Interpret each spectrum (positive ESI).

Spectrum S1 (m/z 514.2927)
strong (>30%): 184.0736 [C5H15NO4P+]
medium (5-30%): 86.0967 [C5H12N+] 117.0547 [C5H9O3+] 117.0912 [C6H13O2+] 125.0000 [C2H6O4P+] 175.1336 [C9H19O3+]
ID: Level 3: LPC 18:5 | C26H44NO7P | [M+H]+. Retention 8.9 min.

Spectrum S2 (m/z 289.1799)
strong (>30%): 159.0807 [C11H11O+] 289.1801 [C18H25O3+ (precursor)]
medium (5-30%): 79.0545 [C6H7+] 107.0493 [C7H7O+] 107.0856 [C8H11+] 109.0649 [C7H9O+] 119.0856 [C9H11+] 135.0806 [C9H11O+] 147.0806 [C10H11O+] 149.0599 [C9H9O2+] 151.0755 [C9H11O2+] 167.1069 [C10H15O2+] 233.1540 [C15H21O2+ loss of C3H4O] 271.1695 [C18H23O2+ loss of H2O]
ID: The ion is C18H25O3+. (p = 0.98). Retention 9.0 min.

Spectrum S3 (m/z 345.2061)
strong (>30%): 155.1069 [C9H15O2+] 165.0914 [C10H13O2+] 345.2062 [C21H29O4+ (precursor)]
medium (5-30%): 81.0701 [C6H9+] 91.0545 [C7H7+] 93.0700 [C7H9+] 95.0857 [C7H11+] 105.0701 [C8H9+] 107.0857 [C8H11+] 109.0648 [C7H9O+] 113.0961 [C7H13O+] 119.0855 [C9H11+] 121.1011 [C9H13+] 249.1847 [C16H25O2+ loss of C5H4O2]
ID: The ion is C21H29O4+. (p = 1.00). Retention 9.1 min.

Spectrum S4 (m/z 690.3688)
strong (>30%): 171.1382 [C10H19O2+]
medium (5-30%): 89.0598 [C4H9O2+] 104.1070 [C5H14NO+] 115.0754 [C6H11O2+] 119.0858 [C9H11+] 133.0861 [C6H13O3+] 133.1010 [C10H13+] 145.1017 [C11H13+] 159.1172 [C12H15+] 173.1326 [C13H17+] 184.0734 215.1800 [C16H23+] 239.1803 [C18H23+] 257.1904 [C18H25O+]
ID: The ion is C31H57NNaO14+. This ion alone may not settle the call. (p = 0.91). Retention 9.1 min.

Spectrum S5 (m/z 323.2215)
strong (>30%): 91.0543 [C7H7+] 119.0856 [C9H11+] 121.1013 [C9H13+] 131.0856 [C10H11+] 133.1013 [C10H13+] 147.1169 [C11H15+] 213.1639 [C16H21+] 231.1746 [C16H23O+ loss of C3H8O3] 323.2219 [C19H31O4+ (precursor)]
medium (5-30%): 93.0700 [C7H9+] 105.0700 [C8H9+] 135.1169 [C10H15+] 145.1013 [C11H13+] 171.1169 [C13H15+]
ID: The ion is C19H31O4+. (p = 1.00). Retention 9.1 min.

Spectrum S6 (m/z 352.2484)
strong (>30%): 119.0855 [C9H11+] 145.1012 [C11H13+] 169.1012 [C13H13+] 187.1117 [C13H15O+] 205.1223 [C13H17O2+]
medium (5-30%): 91.0542 [C7H7+] 105.0699 [C8H9+] 117.0699 [C9H9+] 131.0855 [C10H11+] 143.0856 [C11H11+] 159.1169 [C12H15+] 183.1168 [C14H15+] 185.1324 [C14H17+] 299.2005 [C20H27O2+ loss of 2 H2O + NH3]
ID: Likely formula C20H30O4 ([M+NH4]+, ion C20H34NO4+). (p = 0.99). Retention 9.2 min.

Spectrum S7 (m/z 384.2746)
strong (>30%): 79.0545 [C6H7+] 81.0701 [C6H9+] 91.0543 [C7H7+] 93.0700 [C7H9+] 99.0441 [C5H7O2+] 101.0598 [C5H9O2+] 117.0699 [C9H9+] 119.0856 [C9H11+] 129.0700 [C10H9+] 131.0704 [C6H11O3+] 131.0857 [C10H11+] 139.0754 [C8H11O2+] 145.1013 [C11H13+] 187.1482 [C14H19+]
ID: The ion is C21H38NO5+. (p = 0.99). Retention 9.2 min.

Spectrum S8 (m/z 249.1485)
strong (>30%): 137.0598 [C8H9O2+]
medium (5-30%): 79.0545 [C6H7+] 81.0701 [C6H9+] 107.0857 [C8H11+] 109.0650 [C7H9O+] 111.0442 [C6H7O2+] 119.0857 [C9H11+] 161.0962 [C11H13O+ loss of C4H8O2] 175.1481 [C13H19+ loss of C2H2O3] 185.1327 [C14H17+ loss of CH2O2 + H2O] 203.1431 [C14H19O+ loss of CH2O2] 213.1273 [C15H17O+ loss of 2 H2O] 231.1385 [C15H19O2+ loss of H2O] 249.1488 [C15H21O3+ (precursor)]
ID: Likely formula C15H20O3 ([M+H]+, ion C15H21O3+). (p = 0.80). Retention 9.2 min.

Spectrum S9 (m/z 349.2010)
strong (>30%): 163.1120 [C11H15O+] 271.1699 [C18H23O2+ loss of C2H6O3] 331.1909 [C20H27O4+ loss of H2O]
medium (5-30%): 81.0701 [C6H9+] 93.0701 [C7H9+] 95.0856 [C7H11+] 105.0702 [C8H9+] 119.0857 [C9H11+] 121.1013 [C9H13+] 131.0856 [C10H11+] 145.1012 [C11H13+] 159.1169 [C12H15+] 173.1326 [C13H17+] 349.1995 [C20H29O5+ (precursor)]
ID: The ion is C20H29O5+. (p = 1.00). Retention 9.3 min.

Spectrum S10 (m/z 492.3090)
strong (>30%): 104.1070 [C5H14NO+] 184.0734 [C5H15NO4P+]
medium (5-30%): 86.0966 [C5H12N+] 124.9999 [C2H6O4P+] 474.2981 [C24H45NO6P+ loss of H2O] 492.3087 [C24H47NO7P+ (precursor)]
ID: Lipid: LPC 16:2 (C24H46NO7P, [M+H]+). Retention 9.3 min.

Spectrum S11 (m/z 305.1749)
strong (>30%): 305.1750 [C18H25O4+ (precursor)]
medium (5-30%): 151.0755 [C9H11O2+] 159.1170 [C12H15+] 161.0963 [C11H13O+] 189.0912 [C12H13O2+] 199.1486 [C15H19+] 203.1068 [C13H15O2+] 227.1433 [C16H19O+ loss of C2H6O3] 231.1019 [C14H15O3+ loss of C4H10O] 245.1539 [C16H21O2+ loss of C2H4O2] 249.1124 [C14H17O4+ loss of C4H8] 287.1646 [C18H23O3+ loss of H2O]
weak (<5%): 147.0806 [C10H11O+] 157.1014 [C12H13+]
ID: The ion is C18H25O4+. (p = 1.00). Retention 9.3 min.

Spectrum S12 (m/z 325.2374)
strong (>30%): 79.0545 [C6H7+] 81.0701 [C6H9+] 93.0700 [C7H9+] 95.0856 [C7H11+] 107.0856 [C8H11+] 109.1013 [C8H13+] 121.1013 [C9H13+] 135.1169 [C10H15+] 149.1326 [C11H17+] 159.1170 [C12H15+] 215.1797 [C16H23+] 233.1903 [C16H25O+ loss of C3H8O3]
medium (5-30%): 131.0856 [C10H11+] 173.1326 [C13H17+]
ID: The ion is C19H33O4+. (p = 1.00). Retention 9.4 min.

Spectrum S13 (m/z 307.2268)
strong (>30%): 79.0545 [C6H7+] 81.0702 [C6H9+] 93.0700 [C7H9+] 95.0856 [C7H11+] 107.0856 [C8H11+] 121.1013 [C9H13+] 135.1169 [C10H15+] 215.1798 [C16H23+ loss of C3H8O3] 307.2269 [C19H31O3+ (precursor)]
medium (5-30%): 109.1013 [C8H13+] 129.0549 [C6H9O3+] 133.1013 [C10H13+] 145.1015 [C11H13+] 149.1326 [C11H17+]
ID: The ion is C19H31O3+. (p = 1.00). Retention 9.4 min.

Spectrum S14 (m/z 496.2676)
strong (>30%): 93.0700 [C7H9+] 307.2271 [C19H31O3+]
medium (5-30%): 79.0546 [C6H7+] 81.0701 [C6H9+] 91.0544 [C7H7+] 95.0857 [C7H11+] 105.0700 [C8H9+] 107.0856 [C8H11+] 109.1015 [C8H13+] 119.0855 [C9H11+] 121.1015 [C9H13+] 131.0856 [C10H11+] 135.1171 [C10H15+] 145.1015 [C11H13+]
ID: The ion is C22H43NO9P+. This ion alone may not settle the call. (p = 0.93). Retention 9.4 min.

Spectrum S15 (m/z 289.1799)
strong (>30%): 151.0756 [C9H11O2+]
medium (5-30%): 109.0649 [C7H9O+] 137.0962 [C9H13O+] 175.0756 [C11H11O2+] 231.1383 [C15H19O2+ loss of C3H6O] 271.1696 [C18H23O2+ loss of H2O] 289.1801 [C18H25O3+ (precursor)]
ID: The ion is C18H25O3+. May be an in-source fragment. (p = 1.00). Retention 9.4 min.

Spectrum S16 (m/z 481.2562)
strong (>30%): 309.2426 [C19H33O3+]
medium (5-30%): 81.0701 [C6H9+] 93.0700 [C7H9+] 95.0856 [C7H11+] 109.1013 [C8H13+]
weak (<5%): 83.0857 [C6H11+] 121.1012 [C9H13+] 135.1169 [C10H15+]
ID: [M+H]+ of LPG 16:2, C22H41O9P. (p = 0.91). Retention 9.8 min.

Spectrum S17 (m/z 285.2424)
strong (>30%): 285.2428 [C17H33O3+ (precursor)]
medium (5-30%): 81.0701 [C6H9+] 83.0858 [C6H11+] 85.1014 [C6H13+] 95.0857 [C7H11+] 97.1013 [C7H13+] 109.1013 [C8H13+] 123.1169 [C9H15+] 211.2059 [C14H27O+ loss of C3H6O2] 229.2166 [C14H29O2+ loss of C3H4O]
weak (<5%): 89.0599 103.0755 [C5H11O2+] 111.1169 [C8H15+] 137.1326 [C10H17+]
ID: The ion is C17H33O3+. (p = 1.00). Retention 9.8 min.

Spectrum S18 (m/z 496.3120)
strong (>30%): 285.2427 [C17H33O3+]
medium (5-30%): 81.0701 [C6H9+] 85.1014 [C6H13+] 95.0856 [C7H11+] 109.1013 [C8H13+] 123.1169 [C9H15+] 184.0735 211.2059 [C14H27O+] 229.2166 [C14H29O2+] 303.2533 [C17H35O4+]
weak (<5%): 97.1013 [C7H13+] 111.1170 [C8H15+]
ID: Likely formula C23H42O10 ([M+NH4]+, ion C23H46NO10+). Likely class: Fatty Acyls. (p = 0.99). Retention 9.9 min.

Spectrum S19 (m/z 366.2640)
strong (>30%): 81.0701 [C6H9+] 91.0544 [C7H7+] 93.0700 [C7H9+] 101.0599 [C5H9O2+] 107.0493 [C7H7O+] 117.0701 [C9H9+] 131.0857 [C10H11+] 145.1014 [C11H13+] 149.0963 [C10H13O+]
medium (5-30%): 79.0545 [C6H7+] 107.0857 [C8H11+] 119.0857 [C9H11+] 159.1171 [C12H15+] 331.2274 [C21H31O3+ loss of H2O + NH3]
ID: Likely formula C21H32O4 ([M+NH4]+, ion C21H36NO4+). (p = 0.99). Retention 10.1 min.

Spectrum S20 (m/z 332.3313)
strong (>30%): 91.0543 [C7H7+] 332.3315 [C23H42N+ (precursor)]
medium (5-30%): 240.2688 [C16H34N+ loss of C7H8]
ID: Benzyl-dimethyl-tetradecylammonium, CCCCCCCCCCCCCC[N+](C)(C)Cc1ccccc1 or a close isomer (C23H42N, [M]+). (p = 0.99). Retention 10.1 min.
Chance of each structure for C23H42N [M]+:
  Benzyl-dimethyl-tetradecylammonium, CCCCCCCCCCCCCC[N+](C)(C)Cc1ccccc1 0.99
  something else 0.01

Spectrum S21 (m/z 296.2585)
strong (>30%): 81.0701 [C6H9+] 95.0857 [C7H11+] 109.1014 [C8H13+] 121.1014 [C9H13+] 135.1169 [C10H15+] 153.1276 [C10H17O+] 261.2216 [C18H29O+ loss of H2O + NH3] 279.2323 [C18H31O2+ loss of NH3]
medium (5-30%): 83.0858 [C6H11+] 93.0700 [C7H9+] 107.0857 [C8H11+] 233.2266 [C17H29+ loss of CH5NO2] 243.2111 [C18H27+ loss of 2 H2O + NH3] 296.2615 [C18H34NO2+ (precursor)]
ID: The ion is C18H34NO2+. (p = 1.00). Retention 10.2 min.

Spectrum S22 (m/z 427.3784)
strong (>30%): 139.1119 [C9H15O+] 203.1279 [C10H19O4+] 310.2825
medium (5-30%): 81.0701 [C6H9+] 93.0700 [C7H9+] 95.0857 [C7H11+] 97.1014 [C7H13+] 121.1013 [C9H13+] 149.0961 [C10H13O+] 185.1174 [C10H17O3+] 309.2792 [C20H37O2+]
weak (<5%): 97.0649 [C6H9O+] 111.1170 [C8H15+]
ID: Likely formula C26H50O4 ([M+H]+, ion C26H51O4+). (p = 0.96). Retention 10.2 min.
Chance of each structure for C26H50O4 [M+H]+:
  bis (2ethylhexyl) sebacate, CCCCC(CC)COC(=O)CCCCCCCCC(=O)OCC(CC)CCCC 0.23
  Dioctyl sebacate, CCCCCCCCOC(=O)CCCCCCCCC(=O)OCCCCCCCC 0.09
  10-O-(2-ethylhexyl) 1-O-octyl decanedioate, CCCCCCCCOC(=O)CCCCCCCCC(=O)OCC(CC)CCCC 0.05
  bis(6-methylheptyl) decanedioate, CC(C)CCCCCOC(=O)CCCCCCCCC(=O)OCCCCCC(C)C 0.04
  something else 0.59

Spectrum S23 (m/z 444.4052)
strong (>30%): 139.1119 [C9H15O+] 185.1174 [C10H17O3+] 203.1279 [C10H19O4+]
medium (5-30%): 81.0701 [C6H9+] 83.0857 [C6H11+] 101.0962 [C6H13O+] 121.1013 [C9H13+] 199.0732 299.1620 399.2511
weak (<5%): 143.0105
ID: Likely formula C26H50O4 ([M+NH4]+, ion C26H54NO4+). (p = 0.94). Retention 10.3 min.
Chance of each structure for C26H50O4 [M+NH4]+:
  Dioctyl sebacate, CCCCCCCCOC(=O)CCCCCCCCC(=O)OCCCCCCCC 0.27
  dioctan-3-yl decanedioate, CCCCCC(CC)OC(=O)CCCCCCCCC(=O)OC(CC)CCCCC 0.06
  10-O-octan-3-yl 1-O-octyl decanedioate, CCCCCCCCOC(=O)CCCCCCCCC(=O)OC(CC)CCCCC 0.05
  bis (2ethylhexyl) sebacate, CCCCC(CC)COC(=O)CCCCCCCCC(=O)OCC(CC)CCCC 0.05
  dioctan-2-yl decanedioate, CCCCCCC(C)OC(=O)CCCCCCCCC(=O)OC(C)CCCCCC 0.04
  something else 0.53

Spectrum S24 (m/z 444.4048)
strong (>30%): 139.1117 [C9H15O+] 185.1173 [C10H17O3+] 203.1277 [C10H19O4+]
medium (5-30%): 81.0701 [C6H9+] 121.1012 [C9H13+]
ID: The ion is C26H54NO4+. (p = 1.00). Retention 10.4 min.

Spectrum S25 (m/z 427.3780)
strong (>30%): 139.1118 [C9H15O+] 185.1174 [C10H17O3+] 203.1279 [C10H19O4+]
medium (5-30%): 81.0701 [C6H9+] 121.1013 [C9H13+] 324.3263
weak (<5%): 93.0700 [C7H9+] 97.1013 [C7H13+] 149.0962 [C10H13O+]
ID: Likely formula C26H50O4 ([M+H]+, ion C26H51O4+). Likely class: Fatty Acyls. (p = 0.99). Retention 10.4 min.
Chance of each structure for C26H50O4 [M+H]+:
  bis (2ethylhexyl) sebacate, CCCCC(CC)COC(=O)CCCCCCCCC(=O)OCC(CC)CCCC 0.23
  Dioctyl sebacate, CCCCCCCCOC(=O)CCCCCCCCC(=O)OCCCCCCCC 0.09
  10-O-(2-ethylhexyl) 1-O-octyl decanedioate, CCCCCCCCOC(=O)CCCCCCCCC(=O)OCC(CC)CCCC 0.05
  bis(6-methylheptyl) decanedioate, CC(C)CCCCCOC(=O)CCCCCCCCC(=O)OCCCCCC(C)C 0.04
  something else 0.59

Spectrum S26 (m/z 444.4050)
strong (>30%): 139.1118 [C9H15O+] 185.1173 [C10H17O3+] 203.1278 [C10H19O4+]
medium (5-30%): 81.0701 [C6H9+] 121.1012 [C9H13+]
weak (<5%): 315.2531 [C18H35O4+]
ID: The ion is C26H54NO4+. Likely class: Fatty Acyls. (p = 1.00). Retention 10.5 min.

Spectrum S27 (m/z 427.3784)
strong (>30%): 139.1119 [C9H15O+] 185.1174 [C10H17O3+] 203.1279 [C10H19O4+]
medium (5-30%): 81.0701 [C6H9+] 93.0700 [C7H9+] 121.1013 [C9H13+]
weak (<5%): 97.0649 [C6H9O+] 97.1013 [C7H13+] 111.1170 [C8H15+] 149.0963 [C10H13O+]
ID: Likely formula C26H50O4 ([M+H]+, ion C26H51O4+). (p = 0.99). Retention 10.5 min.
Chance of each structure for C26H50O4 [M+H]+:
  bis (2ethylhexyl) sebacate, CCCCC(CC)COC(=O)CCCCCCCCC(=O)OCC(CC)CCCC 0.23
  Dioctyl sebacate, CCCCCCCCOC(=O)CCCCCCCCC(=O)OCCCCCCCC 0.09
  10-O-(2-ethylhexyl) 1-O-octyl decanedioate, CCCCCCCCOC(=O)CCCCCCCCC(=O)OCC(CC)CCCC 0.05
  bis(6-methylheptyl) decanedioate, CC(C)CCCCCOC(=O)CCCCCCCCC(=O)OCCCCCC(C)C 0.04
  something else 0.59

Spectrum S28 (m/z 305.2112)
strong (>30%): 79.0545 [C6H7+] 81.0701 [C6H9+] 91.0543 [C7H7+] 97.1013 [C7H13+] 107.0856 [C8H11+] 119.0856 [C9H11+] 125.0962 [C8H13O+] 131.0856 [C10H11+] 145.1013 [C11H13+] 147.0806 [C10H11O+] 203.1278 273.1852 [C18H25O2+ loss of CH4O]
medium (5-30%): 135.0805 [C9H11O+] 143.0856 [C11H11+]
ID: The ion is C19H29O3+. (p = 1.00). Retention 10.6 min.

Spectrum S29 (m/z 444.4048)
strong (>30%): 139.1119 [C9H15O+] 185.1174 [C10H17O3+] 203.1279 [C10H19O4+]
medium (5-30%): 81.0701 [C6H9+] 121.1013 [C9H13+]
weak (<5%): 315.2534 [C18H35O4+]
ID: Likely formula C26H50O4 ([M+NH4]+, ion C26H54NO4+). (p = 0.94). Retention 10.6 min.
Chance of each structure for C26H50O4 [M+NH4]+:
  bis (2ethylhexyl) sebacate, CCCCC(CC)COC(=O)CCCCCCCCC(=O)OCC(CC)CCCC 0.22
  Dioctyl sebacate, CCCCCCCCOC(=O)CCCCCCCCC(=O)OCCCCCCCC 0.08
  something else 0.70

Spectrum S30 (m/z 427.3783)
strong (>30%): 139.1119 [C9H15O+] 185.1174 [C10H17O3+] 203.1279 [C10H19O4+]
medium (5-30%): 81.0701 [C6H9+] 93.0700 [C7H9+] 121.1013 [C9H13+] 149.0963 [C10H13O+]
weak (<5%): 95.0855 [C7H11+]
ID: Likely formula C26H50O4 ([M+H]+, ion C26H51O4+). Likely class: Fatty Acyls. (p = 0.99). Retention 10.6 min.
Chance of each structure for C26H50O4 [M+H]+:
  bis (2ethylhexyl) sebacate, CCCCC(CC)COC(=O)CCCCCCCCC(=O)OCC(CC)CCCC 0.23
  Dioctyl sebacate, CCCCCCCCOC(=O)CCCCCCCCC(=O)OCCCCCCCC 0.09
  10-O-(2-ethylhexyl) 1-O-octyl decanedioate, CCCCCCCCOC(=O)CCCCCCCCC(=O)OCC(CC)CCCC 0.05
  bis(6-methylheptyl) decanedioate, CC(C)CCCCCOC(=O)CCCCCCCCC(=O)OCCCCCC(C)C 0.04
  something else 0.59

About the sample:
Source given for the study: Ocean Environmental Samples
MS platform: Q Exactive
Method: Q Exactive
Study: 220420 EcoHABMBARI0421 EnvMetabOrbi
MassIVE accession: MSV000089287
